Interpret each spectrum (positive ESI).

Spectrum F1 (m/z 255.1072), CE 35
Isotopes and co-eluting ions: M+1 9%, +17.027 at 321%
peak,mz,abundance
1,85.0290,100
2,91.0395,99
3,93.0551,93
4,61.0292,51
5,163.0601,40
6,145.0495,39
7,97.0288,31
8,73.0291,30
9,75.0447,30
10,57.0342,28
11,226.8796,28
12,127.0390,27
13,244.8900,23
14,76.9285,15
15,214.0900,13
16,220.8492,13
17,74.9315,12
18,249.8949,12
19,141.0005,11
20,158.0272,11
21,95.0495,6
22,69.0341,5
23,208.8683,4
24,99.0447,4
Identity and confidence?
Ion C9H19O8+, likely [M+H]+ of C9H18O8; structure open. Estimated probability 1.00. RT 638 s.
Ranked candidates for C9H18O8 [M+H]+: OCC(O)COC1OC(CO)C(O)C(O)C1O (45%); 2-(alpha-galactosyl)glycerol, OCC(CO)OC1OC(CO)C(O)C(O)C1O (29%); OCC(CO)OC1(O)COC(CO)C(O)C1O (5%); other (21%)
Peak assignments: 57.0342 C3H5O+; 61.0292 C2H5O2+; 69.0341 C4H5O+; 73.0291 C3H5O2+; 75.0447 C3H7O2+; 85.0290 C4H5O2+; 91.0395 C3H7O3+; 93.0551 C3H9O3+; 95.0495 C6H7O+; 97.0288 C5H5O2+; 99.0447 C5H7O2+; 127.0390 C6H7O3+; 145.0495 C6H9O4+; 163.0601 C6H11O5+

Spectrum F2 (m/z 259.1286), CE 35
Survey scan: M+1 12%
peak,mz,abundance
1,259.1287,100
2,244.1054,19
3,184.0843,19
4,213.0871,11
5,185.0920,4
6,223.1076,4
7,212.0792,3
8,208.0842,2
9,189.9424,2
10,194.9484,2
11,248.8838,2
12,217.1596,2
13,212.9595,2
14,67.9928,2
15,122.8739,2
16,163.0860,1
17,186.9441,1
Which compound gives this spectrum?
Ion formula C11H19N2O5+; adduct and structure open. Estimated probability 1.00. RT 652 s.
Peak assignments: 163.0860 C9H11N2O+; 184.0843 C8H12N2O3+•; 185.0920 C8H13N2O3+; 208.0842 C10H12N2O3+•; 212.0792 C9H12N2O4+•; 213.0871 C9H13N2O4+; 223.1076 C11H15N2O3+; 244.1054 C10H16N2O5+•; 259.1287 precursor

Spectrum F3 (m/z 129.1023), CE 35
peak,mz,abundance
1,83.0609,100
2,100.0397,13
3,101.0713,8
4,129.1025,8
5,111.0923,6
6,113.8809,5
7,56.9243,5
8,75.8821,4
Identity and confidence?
Ion formula C6H13N2O+; adduct and structure open. May be an in-source fragment. Estimated probability 0.99. RT 653 s.
Peak assignments: 83.0609 C4H7N2+; 101.0713 C4H9N2O+; 111.0923 C6H11N2+; 129.1025 precursor

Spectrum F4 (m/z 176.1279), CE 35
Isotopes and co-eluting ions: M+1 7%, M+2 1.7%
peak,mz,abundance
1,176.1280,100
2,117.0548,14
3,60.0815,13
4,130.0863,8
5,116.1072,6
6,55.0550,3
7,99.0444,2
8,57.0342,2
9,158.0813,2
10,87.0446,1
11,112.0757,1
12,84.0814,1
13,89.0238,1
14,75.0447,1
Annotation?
Ion formula C8H18NO3+; adduct and structure open. Estimated probability 1.00. RT 659 s.
Ranked candidates for C8H18NO3 [M]+: (4-carboxy-3-hydroxybutyl)-trimethylazanium, C[N+](C)(C)CCC(O)CC(=O)O (30%); other (70%)
Peak assignments: 55.0550 C4H7+; 57.0342 C3H5O+; 60.0815 C3H10N+; 75.0447 C3H7O2+; 84.0814 C5H10N+; 87.0446 C4H7O2+; 89.0238 C3H5O3+; 99.0444 C5H7O2+; 112.0757 C6H10NO+; 116.1072 C6H14NO+; 117.0548 C5H9O3+; 130.0863 C6H12NO2+; 176.1280 precursor

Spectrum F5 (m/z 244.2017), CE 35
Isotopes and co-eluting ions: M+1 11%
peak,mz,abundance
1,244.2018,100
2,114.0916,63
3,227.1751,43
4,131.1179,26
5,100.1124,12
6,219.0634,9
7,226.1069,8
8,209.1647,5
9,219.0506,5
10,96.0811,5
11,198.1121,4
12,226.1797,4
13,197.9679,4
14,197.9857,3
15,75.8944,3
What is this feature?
Ion formula C12H26N3O2+; adduct and structure open. Estimated probability 1.00. RT 662 s.
Peak assignments: 96.0811 C6H10N+; 100.1124 C6H14N+; 114.0916 C6H12NO+; 131.1179 C6H15N2O+; 209.1647 C12H21N2O+; 227.1751 C12H23N2O2+; 244.2018 precursor

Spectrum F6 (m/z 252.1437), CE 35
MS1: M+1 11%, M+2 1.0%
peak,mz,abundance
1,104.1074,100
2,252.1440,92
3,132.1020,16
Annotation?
Tentative composition C10H22NO6+. Estimated probability 0.80. RT 672 s.
Peak assignments: 104.1074 C5H14NO+; 132.1020 C6H14NO2+; 252.1440 precursor

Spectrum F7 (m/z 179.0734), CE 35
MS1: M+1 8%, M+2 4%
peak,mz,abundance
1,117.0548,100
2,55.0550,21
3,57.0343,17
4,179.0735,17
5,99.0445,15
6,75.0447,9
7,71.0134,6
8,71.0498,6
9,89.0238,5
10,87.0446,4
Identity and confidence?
Level 2: C7H14O3S | [M+H]+ | C[S+](C)CCC(O)CC(=O)[O-]. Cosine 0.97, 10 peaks. RT 676 s.
Peak assignments: 55.0550 C4H7+; 57.0343 C3H5O+; 71.0134 C3H3O2+; 71.0498 C4H7O+; 75.0447 C3H7O2+; 87.0446 C4H7O2+; 89.0238 C3H5O3+; 99.0445 C5H7O2+; 117.0548 C5H9O3+; 179.0735 precursor

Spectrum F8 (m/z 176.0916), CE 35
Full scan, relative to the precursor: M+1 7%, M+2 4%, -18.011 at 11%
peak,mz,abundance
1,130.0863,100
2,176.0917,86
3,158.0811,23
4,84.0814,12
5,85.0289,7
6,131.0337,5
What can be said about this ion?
Ion C7H14NO4+, likely [M+H]+ of C7H13NO4; structure open. Class: Carboxylic acids and derivatives. Estimated probability 0.97. RT 676 s.
Ranked candidates for C7H13NO4 [M+H]+: 2-(dimethylamino)pentanedioic acid, CN(C)C(CCC(=O)O)C(=O)O (19%); 2-(ethylamino)pentanedioic acid, CCNC(CCC(=O)O)C(=O)O (3%); other (78%)
Peak assignments: 84.0814 C5H10N+; 85.0289 C4H5O2+; 130.0863 C6H12NO2+; 131.0337 C5H7O4+; 158.0811 C7H12NO3+; 176.0917 precursor

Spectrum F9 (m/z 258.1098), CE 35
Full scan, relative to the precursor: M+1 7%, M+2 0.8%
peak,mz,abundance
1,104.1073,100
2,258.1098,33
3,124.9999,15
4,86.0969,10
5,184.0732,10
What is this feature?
Putatively Glycero-3-phosphocholine (C8H21NO6P, [M]+): C[N+](C)(C)CCOP(=O)(O)OCC(O)CO. Class: Glycerophospholipids. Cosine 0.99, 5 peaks. RT 683 s.
Peak assignments: 86.0969 C5H12N+; 104.1073 C5H14NO+; 124.9999 C2H6O4P+; 184.0732 C5H15NO4P+; 258.1098 precursor

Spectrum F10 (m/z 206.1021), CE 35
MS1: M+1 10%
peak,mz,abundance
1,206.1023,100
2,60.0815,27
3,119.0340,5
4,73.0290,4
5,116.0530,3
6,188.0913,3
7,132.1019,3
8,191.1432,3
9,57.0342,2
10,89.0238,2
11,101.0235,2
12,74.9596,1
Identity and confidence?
Ion formula C8H16NO5+; adduct and structure open. Estimated probability 0.99. RT 685 s.
Peak assignments: 57.0342 C3H5O+; 60.0815 C3H10N+; 73.0290 C3H5O2+; 89.0238 C3H5O3+; 101.0235 C4H5O3+; 119.0340 C4H7O4+; 132.1019 C6H14NO2+; 188.0913 C8H14NO4+; 206.1023 precursor

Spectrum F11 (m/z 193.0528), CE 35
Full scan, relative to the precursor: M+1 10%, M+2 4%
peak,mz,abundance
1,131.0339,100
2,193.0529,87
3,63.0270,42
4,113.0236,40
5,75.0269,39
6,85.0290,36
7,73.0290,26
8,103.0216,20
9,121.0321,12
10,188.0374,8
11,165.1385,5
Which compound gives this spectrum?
Ion formula C7H13O4S+; adduct and structure open. Estimated probability 0.97. RT 688 s.
Peak assignments: 63.0270 C2H7S+; 73.0290 C3H5O2+; 75.0269 C3H7S+; 85.0290 C4H5O2+; 103.0216 C4H7OS+; 113.0236 C5H5O3+; 121.0321 C4H9O2S+; 131.0339 C5H7O4+; 193.0529 precursor

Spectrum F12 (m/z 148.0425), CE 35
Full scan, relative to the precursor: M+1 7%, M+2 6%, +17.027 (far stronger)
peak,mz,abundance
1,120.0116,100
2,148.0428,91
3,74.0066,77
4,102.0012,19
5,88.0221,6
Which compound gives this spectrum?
Ion formula C5H10NO2S+; adduct and structure open. Estimated probability 0.99. RT 692 s.
Peak assignments: 74.0066 C2H4NS+; 88.0221 C3H6NS+; 102.0012 C3H4NOS+; 120.0116 C3H6NO2S+; 148.0428 precursor

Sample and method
Instrument: Q Exactive
Sample: run type: pooled QC; method: HILIC positive mode DDA; chromatography: HILIC; SeQuant ZIC- pHILIC (150 x 2.1mm,5um); material: Marine particulate matter
Dataset: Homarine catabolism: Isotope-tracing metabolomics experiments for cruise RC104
